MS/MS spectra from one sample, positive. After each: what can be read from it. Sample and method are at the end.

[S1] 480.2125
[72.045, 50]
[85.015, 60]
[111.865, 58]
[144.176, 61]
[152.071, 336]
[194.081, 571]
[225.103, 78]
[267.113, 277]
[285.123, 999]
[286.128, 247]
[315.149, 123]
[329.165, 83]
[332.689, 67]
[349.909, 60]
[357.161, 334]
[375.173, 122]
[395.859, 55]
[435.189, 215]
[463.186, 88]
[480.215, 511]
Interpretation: Likely formula C26H29N3O6 ([M+H]+, ion C26H30N3O6+). Likely class: Tetrapyrroles and derivatives. Estimated probability 0.92. Elutes at 177 s.
Structure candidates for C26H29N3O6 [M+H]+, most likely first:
  11% C=CC1=C(C)C(=Cc2[nH]c(Cc3[nH]c(C=O)c(C)c3CCC(=O)O)c(CCC(=O)O)c2C)NC1=O
  9% C=CC1=C(C)C(=O)NC1=Cc1[nH]c(Cc2[nH]c(C=O)c(C)c2CCC(=O)O)c(CCC(=O)O)c1C
  80% not listed
Assigned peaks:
  72.045: C3H6NO+
  152.071: C8H10NO2+
  194.081: C10H12NO3+
  225.103: C14H13N2O+
  267.113: C16H15N2O2+
  285.123: C16H17N2O3+
  315.149: C21H19N2O+
  329.165: C22H21N2O+
  357.161: C23H21N2O2+
  463.186: C26H27N2O6+ loss of NH3
  480.215: C26H30N3O6+ (precursor)

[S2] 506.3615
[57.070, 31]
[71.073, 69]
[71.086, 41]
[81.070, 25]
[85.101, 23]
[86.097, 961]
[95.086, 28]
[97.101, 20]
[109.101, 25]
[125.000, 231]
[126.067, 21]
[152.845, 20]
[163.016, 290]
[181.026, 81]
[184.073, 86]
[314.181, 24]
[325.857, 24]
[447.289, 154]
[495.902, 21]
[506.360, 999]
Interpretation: Composition C26H53NO6P+; not identified further. Estimated probability 1.00. Elutes at 413 s.
Assigned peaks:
  71.086: C5H11+
  86.097: C5H12N+
  125.000: C2H6O4P+
  163.016: C5H8O4P+
  181.026: C5H10O5P+
  184.073: C5H15NO4P+
  506.360: C26H53NO6P+ (precursor)

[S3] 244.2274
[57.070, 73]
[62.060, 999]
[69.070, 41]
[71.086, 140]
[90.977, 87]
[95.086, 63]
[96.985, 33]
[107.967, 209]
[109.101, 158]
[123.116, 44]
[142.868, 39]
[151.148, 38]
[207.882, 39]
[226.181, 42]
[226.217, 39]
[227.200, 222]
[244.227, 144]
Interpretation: NAE 12:0, C14H29NO2, [M+H]+; N-acylethanolamine by its class-specific fragments. Elutes at 342 s.
Assigned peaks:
  57.070: C4H9+
  62.060: C2H8NO+
  69.070: C5H9+
  71.086: C5H11+
  95.086: C7H11+
  109.101: C8H13+
  123.116: C9H15+
  227.200: C14H27O2+ loss of NH3
  244.227: C14H30NO2+ (precursor)

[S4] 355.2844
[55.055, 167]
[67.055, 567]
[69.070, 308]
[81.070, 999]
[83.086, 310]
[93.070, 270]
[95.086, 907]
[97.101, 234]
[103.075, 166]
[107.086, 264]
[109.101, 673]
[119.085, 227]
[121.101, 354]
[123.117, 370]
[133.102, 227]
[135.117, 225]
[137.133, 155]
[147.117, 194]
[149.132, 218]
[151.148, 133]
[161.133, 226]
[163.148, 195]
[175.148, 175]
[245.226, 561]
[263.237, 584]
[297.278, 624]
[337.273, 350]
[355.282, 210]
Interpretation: Composition C21H39O4+; not identified further. Estimated probability 1.00. Elutes at 446 s.
Assigned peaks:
  55.055: C4H7+
  67.055: C5H7+
  69.070: C5H9+
  81.070: C6H9+
  83.086: C6H11+
  93.070: C7H9+
  95.086: C7H11+
  97.101: C7H13+
  103.075: C5H11O2+
  107.086: C8H11+
  109.101: C8H13+
  119.085: C9H11+
  121.101: C9H13+
  123.117: C9H15+
  133.102: C10H13+
  135.117: C10H15+
  137.133: C10H17+
  147.117: C11H15+
  149.132: C11H17+
  151.148: C11H19+
  161.133: C12H17+
  163.148: C12H19+
  175.148: C13H19+
  245.226: C18H29+
  263.237: C18H31O+ loss of C3H8O3
  297.278: C19H37O2+ loss of C2H2O2
  337.273: C21H37O3+ loss of H2O
  355.282: C21H39O4+ (precursor)

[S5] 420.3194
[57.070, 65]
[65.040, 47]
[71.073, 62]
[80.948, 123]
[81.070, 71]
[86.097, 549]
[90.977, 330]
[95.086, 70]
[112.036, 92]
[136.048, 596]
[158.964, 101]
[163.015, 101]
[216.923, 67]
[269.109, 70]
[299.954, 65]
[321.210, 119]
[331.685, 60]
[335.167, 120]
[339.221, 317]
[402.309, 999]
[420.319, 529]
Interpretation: Likely formula C22H43N3O3 ([M+Na]+, ion C22H43N3NaO3+). Another ion of the same compound would help confirm this. Estimated probability 0.91. Elutes at 433 s.
Assigned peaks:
  57.070: C4H9+
  65.040: C5H5+
  81.070: C6H9+
  86.097: C5H12N+
  95.086: C7H11+
  112.036: C3H7NNaO2+
  136.048: C4H7N3NaO+
  402.309: C22H41N3NaO2+ loss of H2O
  420.319: C22H43N3NaO3+ (precursor)

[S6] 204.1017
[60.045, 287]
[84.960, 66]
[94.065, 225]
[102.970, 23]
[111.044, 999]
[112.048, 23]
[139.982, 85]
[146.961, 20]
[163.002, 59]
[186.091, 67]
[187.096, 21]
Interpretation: Composition C12H14NO2+; not identified further. Estimated probability 1.00. Elutes at 187 s.
Assigned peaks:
  60.045: C2H6NO+
  94.065: C6H8N+
  111.044: C6H7O2+ loss of C6H7N
  186.091: C12H12NO+ loss of H2O

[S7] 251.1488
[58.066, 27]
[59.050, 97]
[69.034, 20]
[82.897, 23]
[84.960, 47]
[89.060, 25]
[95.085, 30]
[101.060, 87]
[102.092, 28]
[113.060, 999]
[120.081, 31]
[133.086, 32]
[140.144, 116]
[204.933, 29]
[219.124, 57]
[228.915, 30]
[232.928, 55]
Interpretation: Likely formula C11H22O6 ([M+H]+, ion C11H23O6+). Estimated probability 0.95. Elutes at 165 s.
Assigned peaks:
  59.050: C3H7O+
  101.060: C5H9O2+
  113.060: C6H9O2+
  219.124: C10H19O5+ loss of CH4O

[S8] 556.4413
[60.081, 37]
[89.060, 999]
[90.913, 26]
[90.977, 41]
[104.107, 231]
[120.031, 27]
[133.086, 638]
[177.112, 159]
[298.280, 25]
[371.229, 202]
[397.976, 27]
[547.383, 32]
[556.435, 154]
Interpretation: Composition C28H62NO9+; not identified further. Likely class: Organooxygen compounds. Estimated probability 1.00. Elutes at 420 s.
Assigned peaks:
  89.060: C4H9O2+
  133.086: C6H13O3+
  177.112: C8H17O4+
  371.229: C16H35O9+

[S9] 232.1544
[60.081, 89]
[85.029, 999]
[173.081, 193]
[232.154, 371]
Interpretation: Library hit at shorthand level: CAR 4:0 | C11H21NO4 | [M+H]+. (acylcarnitine). Elutes at 34 s.
Assigned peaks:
  60.081: C3H10N+
  85.029: C4H5O2+
  173.081: C8H13O4+ loss of C3H9N
  232.154: C11H22NO4+ (precursor)

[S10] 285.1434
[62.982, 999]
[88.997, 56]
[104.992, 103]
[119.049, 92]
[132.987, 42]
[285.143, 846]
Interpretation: Unassigned. Elutes at 338 s.

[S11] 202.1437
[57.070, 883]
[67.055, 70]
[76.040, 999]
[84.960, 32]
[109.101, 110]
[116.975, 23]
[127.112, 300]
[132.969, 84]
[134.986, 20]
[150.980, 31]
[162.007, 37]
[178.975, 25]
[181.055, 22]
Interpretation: [M+H]+, C10H19NO3, OC(CCCCCCC)=NCC(=O)O, Capryloylglycine [level 2]. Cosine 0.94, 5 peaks. Elutes at 241 s.
Assigned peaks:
  57.070: C4H9+ (piece *CCCC)
  67.055: C5H7+
  76.040: C2H6NO2+
  109.101: C8H13+ loss of C2H7NO3
  127.112: C8H15O+ loss of C2H5NO2

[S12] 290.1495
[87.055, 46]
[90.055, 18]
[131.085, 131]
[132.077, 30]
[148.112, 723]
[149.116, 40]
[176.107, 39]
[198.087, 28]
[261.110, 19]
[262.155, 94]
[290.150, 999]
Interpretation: Best formula C15H19N3O3 as [M+H]+; not identified further. Elutes at 174 s.
Assigned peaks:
  87.055: C3H7N2O+
  131.085: C10H11+
  132.077: C4H10N3O2+
  148.112: C10H14N+
  176.107: C11H14NO+
  262.155: C14H20N3O2+ loss of CO
  290.150: C15H20N3O3+ (precursor)

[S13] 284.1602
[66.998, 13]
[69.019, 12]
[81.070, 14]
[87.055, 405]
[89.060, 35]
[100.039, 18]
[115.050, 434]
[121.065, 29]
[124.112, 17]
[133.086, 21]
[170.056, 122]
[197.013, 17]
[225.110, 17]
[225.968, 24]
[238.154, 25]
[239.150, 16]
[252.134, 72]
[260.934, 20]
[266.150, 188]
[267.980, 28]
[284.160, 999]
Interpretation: Best ion formula, uncertain: C13H22N3O4+. Estimated probability 0.85. Elutes at 164 s.
Assigned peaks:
  87.055: C3H7N2O+
  100.039: C4H6NO2+
  115.050: C4H7N2O2+
  121.065: C8H9O+
  133.086: C6H13O3+
  170.056: C6H8N3O3+
  238.154: C12H20N3O2+ loss of CH2O2
  252.134: C12H18N3O3+ loss of CH4O
  266.150: C13H20N3O3+ loss of H2O
  284.160: C13H22N3O4+ (precursor)

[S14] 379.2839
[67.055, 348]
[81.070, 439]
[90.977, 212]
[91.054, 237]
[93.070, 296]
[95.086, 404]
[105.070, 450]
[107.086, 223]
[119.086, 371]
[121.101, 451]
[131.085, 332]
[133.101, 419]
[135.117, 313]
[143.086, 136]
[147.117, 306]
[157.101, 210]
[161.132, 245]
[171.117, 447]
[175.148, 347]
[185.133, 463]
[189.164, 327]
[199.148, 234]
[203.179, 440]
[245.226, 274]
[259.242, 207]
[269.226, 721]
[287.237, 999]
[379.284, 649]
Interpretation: Likely formula C23H38O4 ([M+H]+, ion C23H39O4+). Estimated probability 1.00. Elutes at 442 s.
Assigned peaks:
  67.055: C5H7+
  81.070: C6H9+
  91.054: C7H7+
  93.070: C7H9+
  95.086: C7H11+
  105.070: C8H9+
  107.086: C8H11+
  119.086: C9H11+
  121.101: C9H13+
  131.085: C10H11+
  133.101: C10H13+
  135.117: C10H15+
  143.086: C11H11+
  147.117: C11H15+
  157.101: C12H13+
  161.132: C12H17+
  171.117: C13H15+
  175.148: C13H19+
  185.133: C14H17+
  189.164: C14H21+
  199.148: C15H19+
  203.179: C15H23+
  245.226: C18H29+
  259.242: C19H31+
  269.226: C20H29+
  287.237: C20H31O+ loss of C3H8O3
  379.284: C23H39O4+ (precursor)
